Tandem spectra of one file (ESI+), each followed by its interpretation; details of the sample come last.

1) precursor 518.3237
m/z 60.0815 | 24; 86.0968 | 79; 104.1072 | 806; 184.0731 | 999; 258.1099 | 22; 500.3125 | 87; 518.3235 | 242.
[M+H]+ of LPC 18:3, C26H48NO7P (rule-based lipid annotation). Retention time: 7.6 min.
Peaks: 518.3235 = C26H49NO7P+ precursor | 500.3125 = C26H47NO6P+ loss of H2O | 184.0731 = C5H15NO4P+ | 104.1072 = C5H14NO+ | 86.0968 = C5H12N+

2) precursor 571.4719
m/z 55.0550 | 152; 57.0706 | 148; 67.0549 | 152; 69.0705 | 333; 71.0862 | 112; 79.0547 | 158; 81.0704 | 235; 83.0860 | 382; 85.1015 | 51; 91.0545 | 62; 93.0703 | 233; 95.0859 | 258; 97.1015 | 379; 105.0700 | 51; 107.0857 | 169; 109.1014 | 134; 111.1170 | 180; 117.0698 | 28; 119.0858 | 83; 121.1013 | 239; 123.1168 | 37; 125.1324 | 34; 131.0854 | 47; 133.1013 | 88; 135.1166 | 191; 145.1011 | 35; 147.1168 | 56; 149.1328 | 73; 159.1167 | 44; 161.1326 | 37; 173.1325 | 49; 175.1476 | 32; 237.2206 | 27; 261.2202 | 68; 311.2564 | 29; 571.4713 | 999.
The ion is C37H63O4+. Retention time: 7.3 min.
Peaks: 571.4713 = C37H63O4+ precursor | 173.1325 = C13H17+ | 161.1326 = C12H17+ | 159.1167 = C12H15+ | 149.1328 = C11H17+ | 147.1168 = C11H15+ | 145.1011 = C11H13+ | 135.1166 = C10H15+ | 133.1013 = C10H13+ | 131.0854 = C10H11+ | 125.1324 = C9H17+ | 123.1168 = C9H15+ | 121.1013 = C9H13+ | 119.0858 = C9H11+ | 117.0698 = C9H9+ | 111.1170 = C8H15+ | 109.1014 = C8H13+ | 107.0857 = C8H11+ | 105.0700 = C8H9+ | 97.1015 = C7H13+ | 95.0859 = C7H11+ | 93.0703 = C7H9+ | 91.0545 = C7H7+ | 85.1015 = C6H13+ | 83.0860 = C6H11+ | 81.0704 = C6H9+ | 79.0547 = C6H7+ | 71.0862 = C5H11+ | 69.0705 = C5H9+ | 67.0549 = C5H7+ | 57.0706 = C4H9+ | 55.0550 = C4H7+

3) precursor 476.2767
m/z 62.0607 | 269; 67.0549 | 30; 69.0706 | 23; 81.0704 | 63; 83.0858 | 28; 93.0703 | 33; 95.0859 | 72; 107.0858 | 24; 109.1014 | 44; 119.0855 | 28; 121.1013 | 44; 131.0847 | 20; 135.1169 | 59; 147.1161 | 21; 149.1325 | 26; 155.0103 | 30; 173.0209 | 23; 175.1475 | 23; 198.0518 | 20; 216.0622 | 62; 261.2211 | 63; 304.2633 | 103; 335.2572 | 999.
[M+H]+ of LPE 18:3, C23H42NO7P (rule-based lipid annotation). Retention time: 7.6 min.
Peaks: 304.2633 = C20H34NO+ loss of C3H9O6P | 261.2211 = C18H29O+ | 135.1169 = C10H15+ | 121.1013 = C9H13+ | 109.1014 = C8H13+ | 95.0859 = C7H11+ | 81.0704 = C6H9+ | 62.0607 = C2H8NO+

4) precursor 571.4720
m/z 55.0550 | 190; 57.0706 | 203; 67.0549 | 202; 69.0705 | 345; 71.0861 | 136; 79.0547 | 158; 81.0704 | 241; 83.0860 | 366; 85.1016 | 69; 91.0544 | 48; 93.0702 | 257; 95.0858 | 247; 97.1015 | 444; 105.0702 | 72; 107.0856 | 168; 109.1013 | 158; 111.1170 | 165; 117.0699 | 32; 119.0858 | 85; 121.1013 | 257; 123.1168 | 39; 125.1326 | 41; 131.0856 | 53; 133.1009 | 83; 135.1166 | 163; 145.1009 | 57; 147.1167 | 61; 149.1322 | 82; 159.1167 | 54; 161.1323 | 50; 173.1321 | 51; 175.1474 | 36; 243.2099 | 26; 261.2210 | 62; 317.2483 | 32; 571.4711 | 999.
The ion is C37H63O4+. Retention time: 7.4 min.
Peaks: 571.4711 = C37H63O4+ precursor | 317.2483 = C21H33O2+ | 261.2210 = C18H29O+ | 173.1321 = C13H17+ | 161.1323 = C12H17+ | 159.1167 = C12H15+ | 149.1322 = C11H17+ | 147.1167 = C11H15+ | 145.1009 = C11H13+ | 135.1166 = C10H15+ | 133.1009 = C10H13+ | 131.0856 = C10H11+ | 125.1326 = C9H17+ | 123.1168 = C9H15+ | 121.1013 = C9H13+ | 119.0858 = C9H11+ | 117.0699 = C9H9+ | 111.1170 = C8H15+ | 109.1013 = C8H13+ | 107.0856 = C8H11+ | 105.0702 = C8H9+ | 97.1015 = C7H13+ | 95.0858 = C7H11+ | 93.0702 = C7H9+ | 91.0544 = C7H7+ | 85.1016 = C6H13+ | 83.0860 = C6H11+ | 81.0704 = C6H9+ | 79.0547 = C6H7+ | 71.0861 = C5H11+ | 69.0705 = C5H9+ | 67.0549 = C5H7+ | 57.0706 = C4H9+ | 55.0550 = C4H7+

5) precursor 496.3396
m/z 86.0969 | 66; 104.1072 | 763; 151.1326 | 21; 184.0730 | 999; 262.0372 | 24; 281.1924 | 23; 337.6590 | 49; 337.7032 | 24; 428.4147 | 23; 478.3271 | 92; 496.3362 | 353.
Level 3: LPC 16:0 | C24H50NO7P | [M+H]+. Branching and the place of the chain on the backbone are not determined. Retention time: 7.3 min.
Peaks: 496.3362 = C24H51NO7P+ precursor | 184.0730 = C5H15NO4P+ | 104.1072 = C5H14NO+ | 86.0969 = C5H12N+

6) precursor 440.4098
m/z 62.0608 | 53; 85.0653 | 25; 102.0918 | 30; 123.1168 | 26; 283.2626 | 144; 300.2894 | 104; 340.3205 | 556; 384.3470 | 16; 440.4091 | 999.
Likely formula C27H53NO3 ([M+H]+, ion C27H54NO3+). Retention time: 7.5 min.
Peaks: 440.4091 = C27H54NO3+ precursor | 340.3205 = C21H42NO2+ loss of C6H12O | 300.2894 = C18H38NO2+ loss of C9H16O | 283.2626 = C18H35O2+ loss of C9H19NO | 123.1168 = C9H15+ | 102.0918 = C5H12NO+ | 85.0653 = C5H9O+ | 62.0608 = C2H8NO+
Structure candidates for C27H53NO3 [M+H]+, most likely first: 0.20 CCCCCCCCCCCCCCCC(=O)OCCN1C(C)(C)CC(O)CC1(C)C (in silico) | 0.80 none of these

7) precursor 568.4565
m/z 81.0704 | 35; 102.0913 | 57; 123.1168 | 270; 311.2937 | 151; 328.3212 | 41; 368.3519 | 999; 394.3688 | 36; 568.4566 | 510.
Likely formula C33H61NO6 ([M+H]+, ion C33H62NO6+). Retention time: 7.7 min.
Peaks: 568.4566 = C33H62NO6+ precursor | 368.3519 = C23H46NO2+ | 328.3212 = C20H42NO2+ | 123.1168 = C9H15+ | 102.0913 = C5H12NO+
Structure candidates for C33H61NO6 [M+H]+, most likely first: 0.22 CCCCCCCCCCCCCCCCCC(=O)OCCN1C(C)(C)CC(OC(=O)CCC(=O)O)CC1(C)C (in silico) | 0.78 none of these

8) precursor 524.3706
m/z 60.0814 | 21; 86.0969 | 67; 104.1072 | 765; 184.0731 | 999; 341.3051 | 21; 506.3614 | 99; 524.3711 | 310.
Fragments are those of a lysophosphatidylcholine. Mass fits LPC 18:0, C26H54NO7P, as [M+H]+. Retention time: 7.4 min.
Peaks: 524.3711 = C26H55NO7P+ precursor | 506.3614 = C26H53NO6P+ loss of H2O | 184.0731 = C5H15NO4P+ | 104.1072 = C5H14NO+ | 86.0969 = C5H12N+

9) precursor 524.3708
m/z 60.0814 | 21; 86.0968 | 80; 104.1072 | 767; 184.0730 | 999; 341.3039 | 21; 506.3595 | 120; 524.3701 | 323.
LPC 18:0, C26H54NO7P, [M+H]+; lysophosphatidylcholine by its class-specific fragments. Retention time: 7.4 min.
Peaks: 524.3701 = C26H55NO7P+ precursor | 506.3595 = C26H53NO6P+ loss of H2O | 184.0730 = C5H15NO4P+ | 104.1072 = C5H14NO+ | 86.0968 = C5H12N+

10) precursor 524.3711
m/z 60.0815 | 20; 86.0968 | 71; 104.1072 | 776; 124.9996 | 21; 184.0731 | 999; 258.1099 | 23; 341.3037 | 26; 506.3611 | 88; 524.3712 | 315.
Lipid: LPC 18:0 (C26H54NO7P, [M+H]+). Retention time: 7.4 min.
Peaks: 524.3712 = C26H55NO7P+ precursor | 506.3611 = C26H53NO6P+ loss of H2O | 184.0731 = C5H15NO4P+ | 104.1072 = C5H14NO+ | 86.0968 = C5H12N+

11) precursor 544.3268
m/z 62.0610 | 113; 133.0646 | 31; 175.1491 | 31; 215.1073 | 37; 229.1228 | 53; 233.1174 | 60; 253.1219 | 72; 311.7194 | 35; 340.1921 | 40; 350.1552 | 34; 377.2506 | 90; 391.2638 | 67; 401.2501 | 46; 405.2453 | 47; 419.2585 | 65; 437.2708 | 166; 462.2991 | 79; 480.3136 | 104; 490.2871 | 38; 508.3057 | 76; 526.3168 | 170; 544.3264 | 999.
Ion formula probably C31H46NO7+. Retention time: 7.4 min.
Peaks: 544.3264 = C31H46NO7+ precursor | 526.3168 = C31H44NO6+ loss of H2O | 508.3057 = C31H42NO5+ loss of 2 H2O | 480.3136 = C30H42NO4+ loss of CH2O2 + H2O | 462.2991 = C27H42O6+• | 437.2708 = C28H37O4+ loss of C3H9NO3 | 419.2585 = C28H35O3+ loss of C3H11NO4 | 401.2501 = C28H33O2+ loss of C3H13NO5 | 391.2638 = C27H35O2+ loss of C4H11NO5 | 377.2506 = C26H33O2+ loss of C5H13NO5 | 340.1921 = C21H26NO3+ | 253.1219 = C17H17O2+ | 233.1174 = C14H17O3+ | 229.1228 = C15H17O2+ | 215.1073 = C14H15O2+ | 175.1491 = C13H19+ | 133.0646 = C9H9O+ | 62.0610 = C2H8NO+

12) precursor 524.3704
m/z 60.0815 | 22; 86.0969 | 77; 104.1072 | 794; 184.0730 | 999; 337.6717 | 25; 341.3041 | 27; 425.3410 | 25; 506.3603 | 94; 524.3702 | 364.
[M+H]+ of LPC 18:0, C26H54NO7P (rule-based lipid annotation). Retention time: 7.5 min.
Peaks: 524.3702 = C26H55NO7P+ precursor | 506.3603 = C26H53NO6P+ loss of H2O | 184.0730 = C5H15NO4P+ | 104.1072 = C5H14NO+ | 86.0969 = C5H12N+

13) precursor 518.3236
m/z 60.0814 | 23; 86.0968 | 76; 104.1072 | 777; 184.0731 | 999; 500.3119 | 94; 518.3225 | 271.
lysophosphatidylcholine; LPC 18:3; C26H48NO7P; [M+H]+. Retention time: 7.6 min.
Peaks: 518.3225 = C26H49NO7P+ precursor | 184.0731 = C5H15NO4P+ | 104.1072 = C5H14NO+ | 86.0968 = C5H12N+

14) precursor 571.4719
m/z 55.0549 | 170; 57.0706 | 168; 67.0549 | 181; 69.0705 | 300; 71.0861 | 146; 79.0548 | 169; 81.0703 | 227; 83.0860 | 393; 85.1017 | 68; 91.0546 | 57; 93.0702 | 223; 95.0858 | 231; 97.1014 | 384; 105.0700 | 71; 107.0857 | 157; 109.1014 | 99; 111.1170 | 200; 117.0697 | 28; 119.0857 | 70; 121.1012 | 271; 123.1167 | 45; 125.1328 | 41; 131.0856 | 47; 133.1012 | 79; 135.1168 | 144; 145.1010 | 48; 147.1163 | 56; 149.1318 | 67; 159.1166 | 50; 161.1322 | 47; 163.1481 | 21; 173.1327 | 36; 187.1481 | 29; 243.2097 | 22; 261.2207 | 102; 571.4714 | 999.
The ion is C37H63O4+. Retention time: 7.4 min.
Peaks: 571.4714 = C37H63O4+ precursor | 261.2207 = C18H29O+ | 187.1481 = C14H19+ | 173.1327 = C13H17+ | 163.1481 = C12H19+ | 161.1322 = C12H17+ | 159.1166 = C12H15+ | 147.1163 = C11H15+ | 145.1010 = C11H13+ | 135.1168 = C10H15+ | 133.1012 = C10H13+ | 131.0856 = C10H11+ | 125.1328 = C9H17+ | 123.1167 = C9H15+ | 121.1012 = C9H13+ | 119.0857 = C9H11+ | 117.0697 = C9H9+ | 111.1170 = C8H15+ | 109.1014 = C8H13+ | 107.0857 = C8H11+ | 105.0700 = C8H9+ | 97.1014 = C7H13+ | 95.0858 = C7H11+ | 93.0702 = C7H9+ | 91.0546 = C7H7+ | 85.1017 = C6H13+ | 83.0860 = C6H11+ | 81.0703 = C6H9+ | 79.0548 = C6H7+ | 71.0861 = C5H11+ | 69.0705 = C5H9+ | 67.0549 = C5H7+ | 57.0706 = C4H9+ | 55.0549 = C4H7+

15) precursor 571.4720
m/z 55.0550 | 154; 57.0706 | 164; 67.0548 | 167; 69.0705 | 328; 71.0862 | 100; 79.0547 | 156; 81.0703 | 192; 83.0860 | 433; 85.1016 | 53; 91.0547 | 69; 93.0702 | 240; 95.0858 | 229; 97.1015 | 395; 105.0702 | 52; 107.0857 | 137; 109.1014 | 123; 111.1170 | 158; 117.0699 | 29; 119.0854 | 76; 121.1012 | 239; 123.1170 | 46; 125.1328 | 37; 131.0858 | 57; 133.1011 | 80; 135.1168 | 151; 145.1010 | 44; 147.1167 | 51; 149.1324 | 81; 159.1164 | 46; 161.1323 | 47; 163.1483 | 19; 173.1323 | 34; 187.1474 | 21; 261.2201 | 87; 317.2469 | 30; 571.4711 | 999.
The ion is C37H63O4+. Retention time: 7.4 min.
Peaks: 571.4711 = C37H63O4+ precursor | 317.2469 = C21H33O2+ | 173.1323 = C13H17+ | 163.1483 = C12H19+ | 161.1323 = C12H17+ | 159.1164 = C12H15+ | 149.1324 = C11H17+ | 147.1167 = C11H15+ | 145.1010 = C11H13+ | 135.1168 = C10H15+ | 133.1011 = C10H13+ | 131.0858 = C10H11+ | 125.1328 = C9H17+ | 123.1170 = C9H15+ | 121.1012 = C9H13+ | 119.0854 = C9H11+ | 117.0699 = C9H9+ | 111.1170 = C8H15+ | 109.1014 = C8H13+ | 107.0857 = C8H11+ | 105.0702 = C8H9+ | 97.1015 = C7H13+ | 95.0858 = C7H11+ | 93.0702 = C7H9+ | 91.0547 = C7H7+ | 85.1016 = C6H13+ | 83.0860 = C6H11+ | 81.0703 = C6H9+ | 79.0547 = C6H7+ | 71.0862 = C5H11+ | 69.0705 = C5H9+ | 67.0548 = C5H7+ | 57.0706 = C4H9+ | 55.0550 = C4H7+

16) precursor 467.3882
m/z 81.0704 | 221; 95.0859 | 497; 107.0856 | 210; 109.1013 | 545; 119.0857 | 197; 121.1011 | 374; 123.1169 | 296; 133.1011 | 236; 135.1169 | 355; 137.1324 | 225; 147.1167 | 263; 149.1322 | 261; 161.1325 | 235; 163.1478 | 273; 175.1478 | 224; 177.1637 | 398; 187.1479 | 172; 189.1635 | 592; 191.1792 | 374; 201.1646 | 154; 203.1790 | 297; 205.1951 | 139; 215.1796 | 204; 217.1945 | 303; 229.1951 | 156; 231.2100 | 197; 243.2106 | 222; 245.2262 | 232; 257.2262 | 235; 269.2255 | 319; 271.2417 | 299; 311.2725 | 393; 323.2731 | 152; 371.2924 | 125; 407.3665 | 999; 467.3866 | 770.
Putatively 4,5,9,9,13,20,20-heptamethyl-24-oxahexacyclo[17.3.2.0<1,18>.0<4,17>.0<5,14>.0< 8,13>]tetracos-10-yl acetate (C32H52O3, [M+H-H2O]+): C1CC(C)(C)C2OCC13CCC1(C)C(CCC4C5(C)CCC(OC(C)=O)C(C)(C)C5CCC41C)C23. Retention time: 7.7 min.
Peaks: 467.3866 = C32H51O2+ precursor | 407.3665 = C30H47+ loss of C2H4O2 | 271.2417 = C20H31+ loss of C12H20O2 | 257.2262 = C19H29+ | 245.2262 = C18H29+ | 243.2106 = C18H27+ | 229.1951 = C17H25+ | 215.1796 = C16H23+ | 205.1951 = C15H25+ | 203.1790 = C15H23+ | 201.1646 = C15H21+ | 191.1792 = C14H23+ | 189.1635 = C14H21+ | 187.1479 = C14H19+ | 177.1637 = C13H21+ | 175.1478 = C13H19+ | 163.1478 = C12H19+ | 161.1325 = C12H17+ | 149.1322 = C11H17+ | 147.1167 = C11H15+ | 137.1324 = C10H17+ | 135.1169 = C10H15+ | 133.1011 = C10H13+ | 123.1169 = C9H15+ | 121.1011 = C9H13+ | 119.0857 = C9H11+ | 109.1013 = C8H13+ | 107.0856 = C8H11+ | 95.0859 = C7H11+ | 81.0704 = C6H9+

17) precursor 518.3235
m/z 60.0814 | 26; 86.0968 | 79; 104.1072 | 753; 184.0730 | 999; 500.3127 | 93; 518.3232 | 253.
Level 3: LPC 18:3 | C26H48NO7P | [M+H]+. Retention time: 7.6 min.
Peaks: 518.3232 = C26H49NO7P+ precursor | 500.3127 = C26H47NO6P+ loss of H2O | 184.0730 = C5H15NO4P+ | 104.1072 = C5H14NO+ | 86.0968 = C5H12N+

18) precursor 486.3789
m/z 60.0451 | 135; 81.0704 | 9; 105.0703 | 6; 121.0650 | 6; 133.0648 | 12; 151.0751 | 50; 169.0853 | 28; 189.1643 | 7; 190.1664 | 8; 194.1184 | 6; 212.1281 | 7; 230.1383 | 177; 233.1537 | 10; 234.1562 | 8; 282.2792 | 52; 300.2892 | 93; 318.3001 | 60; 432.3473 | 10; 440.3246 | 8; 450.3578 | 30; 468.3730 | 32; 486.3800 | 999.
The ion is C27H52NO6+. Retention time: 7.3 min.
Peaks: 486.3800 = C27H52NO6+ precursor | 450.3578 = C27H48NO4+ loss of 2 H2O | 432.3473 = C27H46NO3+ loss of 3 H2O | 318.3001 = C18H40NO3+ loss of C9H12O3 | 300.2892 = C18H38NO2+ loss of C9H14O4 | 282.2792 = C18H36NO+ | 233.1537 = C15H21O2+ | 230.1383 = C11H20NO4+ | 212.1281 = C11H18NO3+ | 151.0751 = C9H11O2+ | 133.0648 = C9H9O+ | 81.0704 = C6H9+ | 60.0451 = C2H6NO+

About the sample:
Organism: Aucuba japonica
Acquired on: Orbitrap Fusion
Setting: botanical garden, adult live plants
Material: stem
Data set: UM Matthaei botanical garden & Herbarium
